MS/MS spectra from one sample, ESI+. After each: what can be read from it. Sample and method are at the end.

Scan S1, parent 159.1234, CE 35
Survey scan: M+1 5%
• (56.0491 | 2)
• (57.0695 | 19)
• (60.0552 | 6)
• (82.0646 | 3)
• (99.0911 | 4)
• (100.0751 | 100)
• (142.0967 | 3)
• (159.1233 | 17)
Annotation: Ion C6H15N4O+, likely [M+H]+ of C6H14N4O; structure open. Eluted at 8.0 min.
Assigned peaks: m/z 57.0695 C4H9+; m/z 99.0911 C5H11N2+ (CH4N2O lost); m/z 100.0751 C5H10NO+ (CH5N3 lost); m/z 159.1233 C6H15N4O+ (precursor)

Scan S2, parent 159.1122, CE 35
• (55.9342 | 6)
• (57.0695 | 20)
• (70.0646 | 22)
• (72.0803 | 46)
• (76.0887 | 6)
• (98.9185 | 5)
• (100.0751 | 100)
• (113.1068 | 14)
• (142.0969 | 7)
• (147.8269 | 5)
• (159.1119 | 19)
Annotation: Ion C7H15N2O2+, likely [M+H]+ of C7H14N2O2; structure open. Eluted at 8.0 min.
Structure candidates for C7H14N2O2 [M+H]+, most likely first: 0.09 CC(=O)C(=O)NCCCCN (in silico); 0.03 2-formamido-N,3-dimethylbutanamide, CNC(=O)C(NC=O)C(C)C; 0.88 other
Assigned peaks: m/z 57.0695 C4H9+; m/z 70.0646 C4H8N+ (C3H7NO2 lost); m/z 72.0803 C4H10N+ (C3H5NO2 lost); m/z 100.0751 C5H10NO+ (C2H5NO lost); m/z 113.1068 C6H13N2+ (CH2O2 lost); m/z 159.1119 C7H15N2O2+ (precursor)

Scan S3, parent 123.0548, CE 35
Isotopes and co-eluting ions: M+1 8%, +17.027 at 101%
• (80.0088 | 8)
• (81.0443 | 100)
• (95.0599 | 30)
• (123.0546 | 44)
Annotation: Ion C6H7N2O+, likely [M+H]+ of C6H6N2O; structure open. Eluted at 8.0 min.
Structure candidates, most likely first: 0.11 2-Acetylpyrazine, CC(=O)c1cnccn1 as [M+H]+; 0.05 imidazole propionate, O=C(O)CCc1c[nH]cn1 as [M+H-H2O]+; 0.04 1-pyrimidin-2-ylethenol, C=C(O)c1ncccn1 as [M+H]+; 0.80 other
Assigned peaks: m/z 81.0443 C4H5N2+ (C2H2O lost); m/z 95.0599 C5H7N2+ (CO lost); m/z 123.0546 C6H7N2O+ (precursor)

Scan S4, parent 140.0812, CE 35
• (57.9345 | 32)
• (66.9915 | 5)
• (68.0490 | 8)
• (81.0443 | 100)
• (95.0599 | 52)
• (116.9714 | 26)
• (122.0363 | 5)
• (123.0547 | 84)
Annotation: Ion C6H10N3O+, likely [M+H]+ of C6H9N3O; structure open. Eluted at 8.0 min.
Structure candidates for C6H9N3O [M+H]+, most likely first: 0.10 3-(1H-imidazol-5-yl)propanamide, NC(=O)CCc1cnc[nH]1; 0.90 other
Assigned peaks: m/z 68.0490 C4H6N+ (C2H4N2O lost); m/z 81.0443 C4H5N2+ (C2H5NO lost); m/z 95.0599 C5H7N2+ (CH3NO lost); m/z 123.0547 C6H7N2O+ (NH3 lost)

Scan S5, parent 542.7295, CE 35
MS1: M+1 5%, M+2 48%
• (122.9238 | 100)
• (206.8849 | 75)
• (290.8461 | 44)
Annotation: Unassigned. Eluted at 8.1 min.

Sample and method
Sample origin: Homo sapiens
MS platform: Obitrap ID-X Tribrid
Material: tibial bone
Clinical group: deceased body donor
Decomposition stage: Fresh
Time: 2-10 days (fresh, pre-placement)
Method: HILIC, positive ESI, metabolomics
Project: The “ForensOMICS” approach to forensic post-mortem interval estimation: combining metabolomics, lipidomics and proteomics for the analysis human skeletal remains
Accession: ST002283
